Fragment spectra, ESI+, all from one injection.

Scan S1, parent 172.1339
155.1069(10) (C9H15O2+ (loss of NH3))
111.1007(6)
110.1045(9)
109.1018(100) (C8H13+ (loss of CH5NO2))
107.0850(8) (C8H11+ (loss of CH7NO2))
99.0446(6) (C5H7O2+ (loss of C4H11N))
95.0871(6)
94.0735(8)
93.0728(6)
91.0602(6)
91.0555(6)
83.0862(20) (C6H11+ (loss of C3H7NO2))
81.0698(29) (C6H9+ (loss of C3H9NO2))
79.0586(5)
71.0493(12) (C4H7O+ (loss of C5H11NO))
68.0569(8)
68.0492(21)
67.0533(69)
65.0387(8) (C5H5+ (loss of C4H13NO2))
56.0568(6)
55.0536(18) (C4H7+ (loss of C5H11NO2))
53.0372(6)
Call: The ion is C9H18NO2+. Retention time: 17.9 min.

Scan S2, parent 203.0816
203.0824(61) (precursor)
189.0806(10)
186.0721(7)
186.0202(4)
185.0720(100) (C11H9N2O+ (loss of H2O))
175.1291(6)
175.0482(9)
156.0671(17)
131.0704(6)
130.0677(7)
115.0549(17) (C9H7+ (loss of C2H4N2O2))
115.0431(7)
109.0770(7)
109.0639(9)
104.0249(8)
103.9530(5)
97.0115(9)
86.0941(7)
77.0386(12) (C6H5+ (loss of C5H6N2O2))
Call: Likely formula C11H10N2O2 ([M+H]+, ion C11H11N2O2+). Retention time: 17.9 min.
Ranked candidates for C11H10N2O2 [M+H]+: Vasicinone, O=c1c2ccccc2nc2n1CCC2O: 29% | not listed: 71%

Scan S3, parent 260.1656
260.1649(100) (precursor)
212.1361(3)
199.9164(3)
188.0711(19) (C11H10NO2+ (loss of C5H12))
175.0631(39) (C10H9NO2+•)
156.9496(3)
148.0718(4)
147.0668(20)
146.0597(42) (C9H8NO+ (loss of C7H14O))
145.9637(2)
131.0870(4)
130.0642(7)
118.0687(6)
93.0596(4)
Call: 2-heptyl-3-hydroxy-4(1H)-Quinolone, C16H21NO2, [M+H]+, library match (level 2). SMILES CCCCCCCc1[nH]c2ccccc2c(=O)c1O. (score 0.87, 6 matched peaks). Retention time: 17.9 min.

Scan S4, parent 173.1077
173.1082(100) (precursor)
158.0807(11)
144.0668(6)
133.1064(5)
131.0609(10) (C8H7N2+ (loss of C3H6))
129.0705(5) (C10H9+ (loss of CH4N2))
128.0620(7) (C10H8+•)
117.0571(16) (C8H7N+•)
109.0999(14)
105.0388(8)
104.0471(6)
103.0553(14) (C8H7+ (loss of C3H6N2))
91.0565(6)
89.0395(10) (C7H5+ (loss of C4H8N2))
81.0719(6)
80.0583(11)
77.0399(12)
71.0484(7)
67.0540(18) (C5H7+ (loss of C6H6N2))
65.0384(10) (C5H5+ (loss of C6H8N2))
59.0488(7)
55.0548(8) (C4H7+ (loss of C7H6N2))
Call: The ion is C11H13N2+. Retention time: 18.0 min.

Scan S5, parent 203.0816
203.0820(38) (precursor)
187.0116(5)
186.0733(13)
185.1107(8)
185.0710(100) (C11H9N2O+ (loss of H2O))
184.0633(6)
160.1004(10)
159.0631(8)
158.0602(6) (C10H8NO+ (loss of CH3NO))
156.0677(11) (C10H8N2+•)
155.0585(8)
147.0584(6)
130.0584(12)
130.0381(11)
105.0437(10)
85.0653(11)
66.0332(8) (C4H4N+ (loss of C7H7NO2))
62.0587(12)
Call: Likely formula C11H10N2O2 ([M+H]+, ion C11H11N2O2+). Retention time: 18.4 min.
Ranked candidates for C11H10N2O2 [M+H]+: Vasicinone, O=c1c2ccccc2nc2n1CCC2O: 39% | not listed: 61%

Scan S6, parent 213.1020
213.1030(100) (precursor)
199.0798(7)
198.0801(22) (C12H10N2O+•)
197.1138(4)
172.0750(5) (C11H10NO+ (loss of C2H3N))
171.1131(8)
171.0879(5)
170.0836(27) (C11H10N2+•)
169.0759(33) (C11H9N2+ (loss of C2H4O))
167.0577(5)
156.0632(13)
144.0837(5)
143.0605(6) (C9H7N2+ (loss of C4H6O))
142.0521(8) (C9H6N2+•)
131.0906(5)
115.0571(8)
97.9911(8)
86.0965(6)
Call: Likely formula C13H12N2O ([M+H]+, ion C13H13N2O+). Retention time: 18.4 min.
Ranked candidates for C13H12N2O [M+H]+: Harmine, COc1ccc2c(c1)[nH]c1c(C)nccc12: 29% | 6-Methoxyharman, COc1ccc2[nH]c3c(C)nccc3c2c1: 10% | not listed: 61%

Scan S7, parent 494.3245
492.4611(6)
449.6623(6)
419.2509(7)
356.9004(10)
354.3076(19)
353.3038(86)
322.3083(10)
184.0727(100) (C5H15NO4P+)
173.0227(6)
170.0951(8) (C5H17NO3P+)
162.0492(7)
142.0258(21) (C2H9NO4P+)
124.9996(48) (C2H6O4P+)
90.9787(12)
89.0603(6)
86.0954(12)
71.0852(5) (C5H11+)
71.0717(15)
62.0593(10) (C2H8NO+)
59.0755(12)
57.0703(9) (C4H9+)
55.0534(10) (C4H7+)
Call: The ion is C24H49NO7P+. Likely class: Glycerophospholipids. Retention time: 18.4 min.

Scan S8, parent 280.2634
263.2381(40) (C18H31O+ (loss of NH3))
175.1469(26)
165.1627(37)
161.1323(26)
151.1483(28) (C11H19+ (loss of C7H15NO))
142.1232(35) (C8H16NO+ (loss of C10H18))
137.1315(34)
135.1184(42)
128.1072(39) (C7H14NO+ (loss of C11H20))
123.1184(59)
121.1019(26) (C9H13+ (loss of C9H21NO))
111.1166(26) (C8H15+ (loss of C10H19NO))
109.1018(90) (C8H13+ (loss of C10H21NO))
107.0846(32)
100.0758(46) (C5H10NO+ (loss of C13H24))
97.1009(97) (C7H13+ (loss of C11H21NO))
95.0856(100) (C7H11+ (loss of C11H23NO))
83.0853(77) (C6H11+ (loss of C12H23NO))
81.0690(72)
69.0691(63) (C5H9+)
67.0530(46)
55.0538(72) (C4H7+)
Call: The ion is C18H34NO+. Retention time: 18.5 min.

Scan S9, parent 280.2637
263.2411(28)
245.2277(22) (C18H29+ (loss of H2O + NH3))
175.1478(17)
165.1639(18) (C12H21+ (loss of C6H13NO))
161.1328(43)
133.1011(29) (C10H13+ (loss of C8H21NO))
128.1078(34) (C7H14NO+ (loss of C11H20))
125.0976(20)
123.1163(47) (C9H15+ (loss of C9H19NO))
114.0904(20)
109.1024(55) (C8H13+ (loss of C10H21NO))
107.0852(25) (C8H11+ (loss of C10H23NO))
100.0740(31)
97.1009(98) (C7H13+ (loss of C11H21NO))
97.0647(19) (C6H9O+ (loss of C12H25N))
95.0856(63) (C7H11+ (loss of C11H23NO))
86.0592(15) (C4H8NO+ (loss of C14H26))
85.0641(18) (C5H9O+ (loss of C13H25N))
83.0855(92) (C6H11+ (loss of C12H23NO))
81.0694(67) (C6H9+ (loss of C12H25NO))
69.0695(100) (C5H9+)
55.0534(47) (C4H7+)
Call: The ion is C18H34NO+. Retention time: 18.5 min.

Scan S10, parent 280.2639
280.2627(22) (precursor)
151.1497(28)
149.1321(19) (C11H17+ (loss of C7H17NO))
142.1226(21) (C8H16NO+ (loss of C10H18))
137.1324(25) (C10H17+ (loss of C8H17NO))
128.1080(29) (C7H14NO+ (loss of C11H20))
125.0960(25) (C8H13O+ (loss of C10H21N))
123.1174(23) (C9H15+ (loss of C9H19NO))
119.0856(23) (C9H11+ (loss of C9H23NO))
114.0904(37)
109.1024(55)
97.1013(46) (C7H13+ (loss of C11H21NO))
95.0856(47) (C7H11+ (loss of C11H23NO))
93.0718(29)
86.0596(28) (C4H8NO+ (loss of C14H26))
83.0853(60) (C6H11+ (loss of C12H23NO))
83.0483(16) (C5H7O+ (loss of C13H27N))
81.0690(63)
71.0847(20) (C5H11+)
69.0704(42) (C5H9+)
67.0537(38) (C5H7+)
55.0542(100) (C4H7+)
Call: The ion is C18H34NO+. Retention time: 18.5 min.

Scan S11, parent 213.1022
213.1001(11) (precursor)
199.0811(9)
198.0782(41) (C12H10N2O+•)
182.0969(7)
172.1102(9)
171.0870(16)
170.0835(100) (C11H10N2+•)
169.0737(15)
158.0977(6) (C11H12N+ (loss of C2HNO))
142.0513(8)
140.0495(15) (C10H6N+ (loss of C3H7NO))
115.0565(12)
115.0495(8)
101.0257(5)
100.0213(8)
90.0425(8)
88.0297(9)
77.0401(5)
70.0642(15)
67.0530(8)
56.9650(7)
51.0208(7)
Call: Likely formula C13H12N2O ([M+H]+, ion C13H13N2O+). Retention time: 18.6 min.
Ranked candidates for C13H12N2O [M+H]+: Harmine, COc1ccc2c(c1)[nH]c1c(C)nccc12: 26% | 7-methoxy-1-methyl-2H-pyrido[3,4-b]indole, COc1ccc2c3cc[nH]c(C)c-3nc2c1: 9% | 6-Methoxyharman, COc1ccc2[nH]c3c(C)nccc3c2c1: 8% | COc1ccc2nc3c(C)[nH]ccc-3c2c1 (in silico): 3% | not listed: 54%

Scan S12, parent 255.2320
153.1270(10) (C10H17O+ (loss of C6H14O))
151.1511(8)
149.1340(11)
135.1170(18) (C10H15+ (loss of C6H16O2))
125.0973(10)
123.1180(8) (C9H15+ (loss of C7H16O2))
121.1019(8) (C9H13+ (loss of C7H18O2))
107.0839(19)
101.0949(7)
97.1024(10)
97.0653(14) (C6H9O+ (loss of C10H22O))
93.0705(14) (C7H9+ (loss of C9H22O2))
85.1007(29) (C6H13+ (loss of C10H18O2))
83.0849(53) (C6H11+ (loss of C10H20O2))
83.0501(13) (C5H7O+ (loss of C11H24O))
81.0696(42) (C6H9+ (loss of C10H22O2))
71.0851(17) (C5H11+ (loss of C11H20O2))
69.0696(36) (C5H9+ (loss of C11H22O2))
67.0536(11) (C5H7+ (loss of C11H24O2))
57.0698(53) (C4H9+ (loss of C12H22O2))
57.0335(15) (C3H5O+ (loss of C13H26O))
55.0541(100) (C4H7+)
Call: The ion is C16H31O2+. Retention time: 18.8 min.

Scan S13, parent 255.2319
163.1491(25)
149.1328(39)
139.1120(21) (C9H15O+ (loss of C7H16O))
137.1326(18) (C10H17+ (loss of C6H14O2))
135.1171(33) (C10H15+ (loss of C6H16O2))
125.0971(28) (C8H13O+ (loss of C8H18O))
123.1182(17)
121.1014(29) (C9H13+ (loss of C7H18O2))
111.1167(27) (C8H15+ (loss of C8H16O2))
111.0808(17) (C7H11O+ (loss of C9H20O))
109.1024(15)
97.1015(70) (C7H13+ (loss of C9H18O2))
97.0651(20) (C6H9O+ (loss of C10H22O))
95.0856(32) (C7H11+ (loss of C9H20O2))
93.0704(19) (C7H9+ (loss of C9H22O2))
85.1009(34) (C6H13+ (loss of C10H18O2))
83.0850(99) (C6H11+ (loss of C10H20O2))
81.0697(29) (C6H9+ (loss of C10H22O2))
71.0854(28) (C5H11+ (loss of C11H20O2))
69.0698(80) (C5H9+ (loss of C11H22O2))
57.0695(100) (C4H9+ (loss of C12H22O2))
55.0539(60) (C4H7+)
Call: The ion is C16H31O2+. Retention time: 18.8 min.

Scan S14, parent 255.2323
219.2122(14)
167.1447(16)
135.1176(37) (C10H15+ (loss of C6H16O2))
121.1025(30)
115.0771(17)
111.1180(23) (C8H15+ (loss of C8H16O2))
111.0814(20) (C7H11O+ (loss of C9H20O))
109.1022(20) (C8H13+ (loss of C8H18O2))
107.0863(23) (C8H11+ (loss of C8H20O2))
97.1014(62) (C7H13+ (loss of C9H18O2))
97.0646(32) (C6H9O+ (loss of C10H22O))
95.0852(41) (C7H11+ (loss of C9H20O2))
93.0700(17) (C7H9+ (loss of C9H22O2))
83.0851(85) (C6H11+ (loss of C10H20O2))
81.0700(26) (C6H9+ (loss of C10H22O2))
79.0531(16)
71.0849(36) (C5H11+ (loss of C11H20O2))
69.0694(62) (C5H9+ (loss of C11H22O2))
67.0535(44) (C5H7+ (loss of C11H24O2))
57.0688(34)
57.0316(15)
55.0539(100) (C4H7+)
Call: The ion is C16H31O2+. Likely class: Fatty Acyls. Retention time: 18.8 min.

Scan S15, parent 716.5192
578.5240(9)
577.5153(48)
576.5074(49)
575.5013(100)
280.2670(10)
265.2491(8)
239.2348(7)
237.2206(7)
162.9025(9)
142.9386(8)
121.0640(7) (C8H9O+)
111.1174(8) (C8H15+)
97.1017(7) (C7H13+)
97.0650(11) (C6H9O+)
95.0839(13)
93.0728(7)
83.0854(27) (C6H11+)
81.0702(23) (C6H9+)
71.0850(8) (C5H11+)
69.0700(13) (C5H9+)
57.0692(8) (C4H9+)
55.0544(14) (C4H7+)
Call: Fragments are those of a phosphatidylethanolamine. Mass fits PE 34:2, C39H74NO8P, as [M+H]+. Only the total of carbons and double bonds is known. Retention time: 18.9 min.

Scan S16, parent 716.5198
578.5174(21) (C36H68NO4+ (loss of C3H7O4P))
577.5186(47) (C37H69O4+ (loss of C2H6NO4P))
576.5049(95)
575.5041(100) (C37H67O4+ (loss of C2H8NO4P))
481.3132(8)
266.2553(8)
242.9229(9)
191.1835(10)
182.0971(8) (C13H12N+)
155.0132(9)
121.1035(14)
109.1029(14)
107.0854(13) (C8H11+)
97.1019(11) (C7H13+)
95.0853(16) (C7H11+)
85.1017(11) (C6H13+)
83.0862(24) (C6H11+)
72.0889(7)
71.0865(8) (C5H11+)
69.0697(68) (C5H9+)
56.0570(15)
55.0543(34) (C4H7+)
Call: phosphatidylethanolamine; PE 34:2; C39H74NO8P; [M+H]+. Only the total of carbons and double bonds is known. Retention time: 18.9 min.

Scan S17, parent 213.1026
213.1030(100) (precursor)
198.0793(42) (C12H10N2O+•)
173.0698(3)
170.0840(54) (C11H10N2+•)
169.0771(49) (C11H9N2+ (loss of C2H4O))
155.0634(3)
145.0845(4)
142.9402(7)
142.0668(5)
128.0509(8)
65.0368(8)
Call: [M+H]+, C13H12N2O, [nH]1c2cc(OC)ccc2c2ccnc(C)c12, Harmine [level 2]. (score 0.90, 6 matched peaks). Retention time: 18.9 min.

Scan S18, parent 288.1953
288.1956(100) (precursor)
219.1388(7) (C14H19O2+ (loss of C4H7N))
207.0317(4)
203.1444(4) (C14H19O+ (loss of C4H7NO))
188.0739(9)
186.0546(4)
177.0698(5)
175.0620(19)
174.0549(11) (C10H8NO2+ (loss of C8H18))
148.9650(4)
148.0728(8)
147.0677(24) (C9H9NO+•)
146.0601(22) (C9H8NO+ (loss of C9H18O))
142.9387(9)
139.0052(8)
130.0632(7)
109.1015(6) (C8H13+ (loss of C10H13NO2))
97.0659(7) (C6H9O+ (loss of C12H17NO))
93.0579(6) (C6H7N+•)
90.9752(7)
82.9444(4)
78.0471(9) (C6H6+•)
Call: The ion is C18H26NO2+. Retention time: 19.0 min.

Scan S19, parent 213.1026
213.1023(100) (precursor)
198.0795(29) (C12H10N2O+•)
172.0879(4)
171.0919(4)
170.0841(69) (C11H10N2+•)
169.0765(25) (C11H9N2+ (loss of C2H4O))
158.0960(6)
155.0623(6)
153.0473(7)
152.0634(5)
144.0811(11) (C10H10N+ (loss of C3H3NO))
142.0684(9)
130.0660(9)
127.0843(9)
116.0491(7)
115.0551(11) (C9H7+ (loss of C4H6N2O))
82.9429(5)
80.9493(8)
Call: C13H12N2O, [M+H]+: Harmine or an isomer (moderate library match). COc1ccc2c(c1)[nH]c1c(C)nccc12. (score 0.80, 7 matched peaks). Retention time: 19.0 min.

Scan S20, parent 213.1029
213.1031(100) (precursor)
198.0784(12) (C12H10N2O+•)
184.0635(4)
170.0843(22) (C11H10N2+•)
169.0760(29) (C11H9N2+ (loss of C2H4O))
158.0961(5)
156.1380(3)
155.0595(8)
154.0633(3)
144.0831(5)
135.1041(5)
128.0491(7) (C9H6N+ (loss of C4H7NO))
114.0906(4)
110.1019(4)
80.9482(5)
65.0392(3)
46.0651(4)
Call: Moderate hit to Harmine, c12ccnc(C)c1[nH]c1cc(OC)ccc12; C13H12N2O as [M+H]+. The formula is firmer than the structure. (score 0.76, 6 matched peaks). Retention time: 19.0 min.

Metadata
Source: Pseudomonas aeruginosa
Mass spectrometer: timsTOF Pro
Run details: time: grown to OD600 about 2; material: bacterial cell pellet; medium: LB medium; extract: methanol; strain: isolate CH4591; method: reversed-phase C18 LC-MS, ESI positive, timsTOF Pro
Dataset: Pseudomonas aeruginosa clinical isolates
Tags: Pseudomonas aeruginosa
